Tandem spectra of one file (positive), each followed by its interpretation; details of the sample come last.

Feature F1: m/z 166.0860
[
	102.047 : 37
	103.055 : 715 "C8H7+ (CH5NO2 lost)"
	104.058 : 77
	120.080 : 999 "C8H10N+ phenylalanine immonium"
	121.083 : 103
]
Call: Phenylalanine, NC(Cc1ccccc1)C(=O)O; C9H11NO2, [M+H]+. No standard was run. Likely class: Carboxylic acids and derivatives. It comes off at 26 s.
Chance of each structure for C9H11NO2 [M+H]+: Phenylalanine, NC(Cc1ccccc1)C(=O)O (92%); none of these (8%)

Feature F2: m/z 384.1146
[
	120.082 : 35
	136.062 : 118 "C5H6N5+ protonated adenine"
	162.078 : 145
	188.057 : 168 "C8H6N5O+"
	192.052 : 131
	206.061 : 61
	234.063 : 175
	252.071 : 999
	253.074 : 131
]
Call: Neutral formula C14H17N5O8 ([M+H]+); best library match S-N6-succinyladenosine, SMILES O=C(O)CC(Nc1ncnc2c1ncn2C1OC(CO)C(O)C1O)C(=O)O. It comes off at 49 s.

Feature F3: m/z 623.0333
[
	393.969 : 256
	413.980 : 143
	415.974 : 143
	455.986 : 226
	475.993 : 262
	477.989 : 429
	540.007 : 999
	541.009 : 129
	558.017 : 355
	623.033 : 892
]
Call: No confident match or formula. It comes off at 131 s.

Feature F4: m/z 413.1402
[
	102.056 : 54 "C4H8NO2+"
	120.061 : 49
	136.062 : 999 "C5H6N5+"
	137.067 : 71
	140.077 : 48
	162.040 : 753
	167.083 : 32
	186.089 : 48
	281.092 : 154
	282.109 : 42
]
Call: Tentative: N6-Threonylcarbamoyladenosine (C15H20N6O8, [M+H]+), CC(O)C(NC(=O)Nc1ncnc2c1ncn2C1OC(CO)C(O)C1O)C(=O)O, or a close isomer. It comes off at 135 s.

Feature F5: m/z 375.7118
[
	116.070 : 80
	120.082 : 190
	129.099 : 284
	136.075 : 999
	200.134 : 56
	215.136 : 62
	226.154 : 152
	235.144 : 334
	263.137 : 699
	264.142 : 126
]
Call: Unknown. It comes off at 192 s.

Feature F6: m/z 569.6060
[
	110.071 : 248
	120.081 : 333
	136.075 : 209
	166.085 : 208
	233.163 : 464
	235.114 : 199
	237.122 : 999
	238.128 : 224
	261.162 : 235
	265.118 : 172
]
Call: Not annotated. It comes off at 212 s.

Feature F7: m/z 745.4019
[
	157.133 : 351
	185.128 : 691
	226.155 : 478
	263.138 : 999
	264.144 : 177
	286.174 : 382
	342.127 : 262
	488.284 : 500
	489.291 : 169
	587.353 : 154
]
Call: No confident match or formula. It comes off at 226 s.

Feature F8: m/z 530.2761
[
	126.021 : 194 "C2H8NO3S+"
	197.130 : 140 "C15H17+"
	208.065 : 312 "C7H14NO4S+"
	211.147 : 141 "C16H19+"
	315.214 : 153
	323.238 : 180
	333.222 : 459
	351.232 : 999
	352.235 : 290
	476.248 : 240 "C26H38NO5S+ (3 H2O lost)"
]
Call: The ion is C26H44NO8S+. It comes off at 233 s.
Chance of each structure for C26H43NO8S [M+H]+: CC(C=CC(=O)NCCS(=O)(=O)O)C1CCC2C3C(O)C(O)C4CC(O)CCC4(C)C3CC(O)C12C (12%); CC(CCC(=O)NCCS(=O)(=O)O)C1CCC2C3C(OO)C=C4CC(O)CCC4(C)C3CC(O)C12C (in silico) (3%); none of these (85%)

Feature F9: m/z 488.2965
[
	227.143 : 18 "C16H19O+"
	337.251 : 48
	412.278 : 43
	413.264 : 102 "C24H38NaO4+ (C2H5NO2 lost)"
	414.267 : 34
	470.287 : 88 "C26H41NNaO5+ (H2O lost)"
	471.293 : 30
	474.260 : 15
	486.252 : 31
	488.296 : 999 "C26H43NNaO6+ (precursor)"
]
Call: The ion is C26H43NNaO6+. Likely class: Steroids and steroid derivatives. It comes off at 275 s.

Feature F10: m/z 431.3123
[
	145.101 : 237 "C11H13+"
	159.118 : 181 "C12H15+"
	199.146 : 166 "C15H19+"
	213.162 : 242 "C16H21+"
	227.179 : 252 "C17H23+"
	241.196 : 135 "C18H25+"
	254.199 : 133
	255.208 : 187 "C19H27+"
	413.301 : 999 "C27H41O3+ (H2O lost)"
	414.303 : 270
]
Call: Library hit: C1C(O)C2C(CC(O)C3(C)C(C(C)CCCC(CO)C(=O)O)CCC23)C2(C)CCC(O)CC12; C27H46O6; [M+H-2H2O]+. It comes off at 302 s.

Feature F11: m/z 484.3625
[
	145.101 : 72 "C11H13+"
	159.117 : 64 "C12H15+"
	213.161 : 86 "C16H21+"
	227.178 : 89 "C17H23+"
	241.192 : 59 "C18H25+"
	255.208 : 78 "C19H27+"
	367.296 : 95 "C26H39O+"
	413.303 : 999 "C27H41O3+ (H9NO3 lost)"
	414.307 : 288
	431.315 : 143 "C27H43O4+ (2 H2O + NH3 lost)"
]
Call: C27H50NO6+; most likely C27H46O6 as [M+NH4]+. No structure assigned. Likely class: Steroids and steroid derivatives. It comes off at 315 s.
Chance of each structure for C27H46O6 [M+NH4]+: CC(CCCC(C)(O)C(=O)O)C1CCC2C3C(O)CC4CC(O)CCC4(C)C3CC(O)C12C (18%); CC(CCCC(CO)C(=O)O)C1CCC2C3C(O)CC4CC(O)CCC4(C)C3CC(O)C12C (9%); CC(CCC(O)C(C)C(=O)O)C1CCC2C3C(O)CC4CC(O)CCC4(C)C3CC(O)C12C (7%); none of these (66%)

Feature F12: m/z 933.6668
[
	253.191 : 40
	413.303 : 999 "C27H41O3+"
	414.307 : 361
	415.293 : 39
	431.314 : 770 "C27H43O4+"
	432.322 : 227
	433.316 : 32
	489.316 : 67
]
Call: The ion is C54H93O12+. Likely class: Steroids and steroid derivatives. It comes off at 315 s.
Chance of each structure for C27H46O6 [2M+H]+: CC(CCC(O)C(C)C(=O)O)C1CCC2C3C(O)CC4CC(O)CCC4(C)C3CC(O)C12C (30%); CC(CCCC(C)(O)C(=O)O)C1CCC2C3C(O)CC4CC(O)CCC4(C)C3CC(O)C12C (8%); CC(CCCC(CO)C(=O)O)C1CCC2C3C(O)CC4CC(O)CCC4(C)C3CC(O)C12C (6%); CC(CCCC(C)C1C(O)CC2C3C(O)CC4CC(O)CCC4(C)C3CC(O)C21C)C(=O)O (4%); none of these (52%)

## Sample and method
Source given for the study: animalia
Mass spectrometer: maXis
Preparation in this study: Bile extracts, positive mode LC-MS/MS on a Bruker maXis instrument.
Sample metadata: method: positive mode LC-MS/MS, maXis; material: bile
Dataset: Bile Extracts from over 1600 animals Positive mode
Tags: Bile Acids, Animals, Bile Salts
